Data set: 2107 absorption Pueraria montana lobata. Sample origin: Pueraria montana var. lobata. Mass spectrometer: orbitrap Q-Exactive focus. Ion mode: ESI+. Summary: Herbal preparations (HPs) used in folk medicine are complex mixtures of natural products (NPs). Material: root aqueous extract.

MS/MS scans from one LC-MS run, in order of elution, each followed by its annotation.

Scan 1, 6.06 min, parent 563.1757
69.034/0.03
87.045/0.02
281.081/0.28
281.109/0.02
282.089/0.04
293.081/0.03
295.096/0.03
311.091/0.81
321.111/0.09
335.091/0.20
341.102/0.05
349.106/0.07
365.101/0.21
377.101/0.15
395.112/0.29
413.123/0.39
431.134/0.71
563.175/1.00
Ion C27H31O13+, likely [M+H]+ of C27H30O13; structure open. Confidence 0.99.
Peak formulas, by exact mass: 563.175 precursor | 431.134 C22H23O9+ (loss of C5H8O4) | 413.123 C22H21O8+ (loss of C5H10O5) | 395.112 C22H19O7+ (loss of C5H12O6) | 365.101 C21H17O6+ (loss of C6H14O7) | 349.106 C21H17O5+ | 341.102 C19H17O6+ | 335.091 C20H15O5+ | 321.111 C20H17O4+ | 311.091 C18H15O5+ | 281.081 C17H13O4+ | 69.034 C4H5O+

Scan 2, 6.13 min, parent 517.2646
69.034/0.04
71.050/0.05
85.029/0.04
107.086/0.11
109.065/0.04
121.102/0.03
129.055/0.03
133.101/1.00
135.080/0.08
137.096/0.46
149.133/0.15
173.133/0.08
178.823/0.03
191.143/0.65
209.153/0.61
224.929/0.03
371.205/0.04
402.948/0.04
Ion formula C25H41O11+; adduct and structure open. Confidence 1.00.
Peak formulas, by exact mass: 371.205 C19H31O7+ (loss of C6H10O4) | 209.153 C13H21O2+ | 191.143 C13H19O+ | 173.133 C13H17+ | 149.133 C11H17+ | 137.096 C9H13O+ | 135.080 C9H11O+ | 133.101 C10H13+ | 109.065 C7H9O+ | 107.086 C8H11+ | 71.050 C4H7O+ | 69.034 C4H5O+

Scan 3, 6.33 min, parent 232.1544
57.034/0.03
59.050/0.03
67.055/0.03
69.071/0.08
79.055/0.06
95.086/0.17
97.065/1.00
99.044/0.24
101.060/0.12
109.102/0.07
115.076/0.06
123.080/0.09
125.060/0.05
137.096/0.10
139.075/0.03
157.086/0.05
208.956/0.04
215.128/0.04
Ion formula C11H22NO4+; adduct and structure open. Confidence 1.00.
Peak formulas, by exact mass: 215.128 C11H19O4+ (loss of NH3) | 157.086 C8H13O3+ (loss of C3H9NO) | 137.096 C9H13O+ (loss of C2H9NO3) | 125.060 C7H9O2+ (loss of C4H13NO2) | 123.080 C8H11O+ (loss of C3H11NO3) | 115.076 C6H11O2+ (loss of C5H11NO2) | 109.102 C8H13+ (loss of C3H9NO4) | 101.060 C5H9O2+ (loss of C6H13NO2) | 99.044 C5H7O2+ (loss of C6H15NO2) | 97.065 C6H9O+ (loss of C5H13NO3) | 95.086 C7H11+ (loss of C4H11NO4) | 79.055 C6H7+ (loss of C5H15NO4) | 69.071 C5H9+ (loss of C6H13NO4)

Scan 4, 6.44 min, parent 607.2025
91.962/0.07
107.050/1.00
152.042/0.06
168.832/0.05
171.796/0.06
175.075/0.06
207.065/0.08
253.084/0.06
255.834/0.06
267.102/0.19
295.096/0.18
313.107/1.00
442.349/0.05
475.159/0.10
Ion formula C29H35O14+; adduct and structure open. Confidence 0.99.
Peak formulas, by exact mass: 475.159 C24H27O10+ (loss of C5H8O4) | 313.107 C18H17O5+ | 295.096 C18H15O4+ | 267.102 C17H15O3+ | 207.065 C11H11O4+ | 175.075 C11H11O2+ | 107.050 C7H7O+

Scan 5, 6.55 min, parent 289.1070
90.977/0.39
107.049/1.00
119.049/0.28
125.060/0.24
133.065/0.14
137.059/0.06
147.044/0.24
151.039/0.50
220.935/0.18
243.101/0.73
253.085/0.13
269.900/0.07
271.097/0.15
Ion C16H17O5+, likely [M+H]+ of C16H16O5; structure open. Confidence 0.93.
Peak formulas, by exact mass: 271.097 C16H15O4+ (loss of H2O) | 253.085 C16H13O3+ (loss of 2 H2O) | 243.101 C15H15O3+ (loss of CH2O2) | 151.039 C8H7O3+ (loss of C8H10O2) | 147.044 C9H7O2+ (loss of C7H10O3) | 137.059 C8H9O2+ (loss of C8H8O3) | 133.065 C9H9O+ (loss of C7H8O4) | 125.060 C7H9O2+ (loss of C9H8O3) | 119.049 C8H7O+ (loss of C8H10O4) | 107.049 C7H7O+ (loss of C9H10O4)

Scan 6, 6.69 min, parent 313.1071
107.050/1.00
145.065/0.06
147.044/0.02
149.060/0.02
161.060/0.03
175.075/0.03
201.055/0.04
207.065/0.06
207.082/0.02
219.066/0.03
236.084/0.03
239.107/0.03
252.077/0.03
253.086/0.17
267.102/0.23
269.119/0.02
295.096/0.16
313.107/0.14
Ion formula C18H17O5+; adduct and structure open. Confidence 1.00.
Peak formulas, by exact mass: 313.107 precursor | 295.096 C18H15O4+ (loss of H2O) | 267.102 C17H15O3+ (loss of CH2O2) | 253.086 C16H13O3+ (loss of C2H4O2) | 207.065 C11H11O4+ (loss of C7H6O) | 145.065 C10H9O+ (loss of C8H8O4) | 107.050 C7H7O+

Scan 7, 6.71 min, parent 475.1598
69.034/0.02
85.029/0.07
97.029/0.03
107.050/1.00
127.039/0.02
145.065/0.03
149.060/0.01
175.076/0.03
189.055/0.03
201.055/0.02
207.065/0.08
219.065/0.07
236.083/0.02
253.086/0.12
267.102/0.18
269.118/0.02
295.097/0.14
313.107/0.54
Ion formula C24H27O10+; adduct and structure open. Confidence 0.99.
Peak formulas, by exact mass: 313.107 C18H17O5+ (loss of C6H10O5) | 295.097 C18H15O4+ (loss of C6H12O6) | 267.102 C17H15O3+ | 253.086 C16H13O3+ | 219.065 C12H11O4+ | 207.065 C11H11O4+ | 107.050 C7H7O+ | 85.029 C4H5O2+

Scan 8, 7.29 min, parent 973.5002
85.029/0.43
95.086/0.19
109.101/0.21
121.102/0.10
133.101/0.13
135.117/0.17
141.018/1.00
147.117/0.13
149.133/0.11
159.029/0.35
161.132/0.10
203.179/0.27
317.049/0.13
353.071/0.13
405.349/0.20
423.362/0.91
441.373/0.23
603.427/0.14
Ion C48H77O20+, likely [M+H]+ of C48H76O20; structure open. Confidence 0.96.
Peak formulas, by exact mass: 441.373 C30H49O2+ | 423.362 C30H47O+ | 353.071 C12H17O12+ | 203.179 C15H23+ | 161.132 C12H17+ | 159.029 C6H7O5+ | 149.133 C11H17+ | 147.117 C11H15+ | 141.018 C6H5O4+ | 135.117 C10H15+ | 133.101 C10H13+ | 121.102 C9H13+ | 109.101 C8H13+ | 95.086 C7H11+ | 85.029 C4H5O2+

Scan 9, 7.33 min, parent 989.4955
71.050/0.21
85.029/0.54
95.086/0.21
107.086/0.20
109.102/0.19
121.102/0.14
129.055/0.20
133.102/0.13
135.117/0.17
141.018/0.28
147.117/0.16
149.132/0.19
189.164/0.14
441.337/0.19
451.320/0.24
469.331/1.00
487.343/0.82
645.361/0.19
Ion C48H77O21+, likely [M+H]+ of C48H76O21; structure open. Confidence 0.94.
Peak formulas, by exact mass: 487.343 C30H47O5+ | 469.331 C30H45O4+ | 451.320 C30H43O3+ | 441.337 C29H45O3+ | 189.164 C14H21+ | 149.132 C11H17+ | 147.117 C11H15+ | 141.018 C6H5O4+ | 135.117 C10H15+ | 133.102 C10H13+ | 129.055 C6H9O3+ | 121.102 C9H13+ | 109.102 C8H13+ | 107.086 C8H11+ | 95.086 C7H11+ | 85.029 C4H5O2+ | 71.050 C4H7O+

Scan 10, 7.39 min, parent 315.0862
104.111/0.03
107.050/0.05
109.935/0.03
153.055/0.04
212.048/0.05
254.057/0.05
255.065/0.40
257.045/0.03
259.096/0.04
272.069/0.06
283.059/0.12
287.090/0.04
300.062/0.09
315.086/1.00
Ion C17H15O6+, likely [M+H]+ of C17H14O6; structure open. Confidence 0.95.
Peak formulas, by exact mass: 315.086 precursor | 300.062 C16H12O6+• | 272.069 C15H12O5+• | 259.096 C15H15O4+ (loss of C2O2) | 257.045 C14H9O5+ (loss of C3H6O) | 255.065 C15H11O4+ (loss of C2H4O2) | 254.057 C15H10O4+• | 153.055 C8H9O3+ (loss of C9H6O3) | 107.050 C7H7O+

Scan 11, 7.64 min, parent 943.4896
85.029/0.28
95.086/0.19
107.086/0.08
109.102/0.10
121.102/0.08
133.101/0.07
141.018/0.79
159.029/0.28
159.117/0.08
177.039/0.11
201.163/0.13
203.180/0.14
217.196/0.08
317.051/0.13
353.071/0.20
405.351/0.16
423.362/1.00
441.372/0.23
Ion C47H75O19+, likely [M+H]+ of C47H74O19; structure open. Confidence 0.97.
Peak formulas, by exact mass: 441.372 C30H49O2+ | 423.362 C30H47O+ | 405.351 C30H45+ | 353.071 C12H17O12+ | 317.051 C12H13O10+ | 217.196 C16H25+ | 203.180 C15H23+ | 201.163 C15H21+ | 177.039 C6H9O6+ | 159.117 C12H15+ | 159.029 C6H7O5+ | 141.018 C6H5O4+ | 133.101 C10H13+ | 121.102 C9H13+ | 109.102 C8H13+ | 107.086 C8H11+ | 95.086 C7H11+ | 85.029 C4H5O2+

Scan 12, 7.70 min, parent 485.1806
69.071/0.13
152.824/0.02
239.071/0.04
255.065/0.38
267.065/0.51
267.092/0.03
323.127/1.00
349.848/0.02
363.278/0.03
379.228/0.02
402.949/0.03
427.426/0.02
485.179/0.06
Ion C26H29O9+, likely [M+H]+ of C26H28O9; structure open. Class: Isoflavonoids. Confidence 0.97.
Peak formulas, by exact mass: 485.179 precursor | 323.127 C20H19O4+ (loss of C6H10O5) | 267.065 C16H11O4+ | 255.065 C15H11O4+ | 69.071 C5H9+
Structure candidates for C26H28O9 [M+H]+, most likely first: CC(C)=CCc1cc(-c2coc3cc(OC4OC(CO)C(O)C(O)C4O)ccc3c2=O)ccc1O (in silico) (0.15) | something else (0.85)
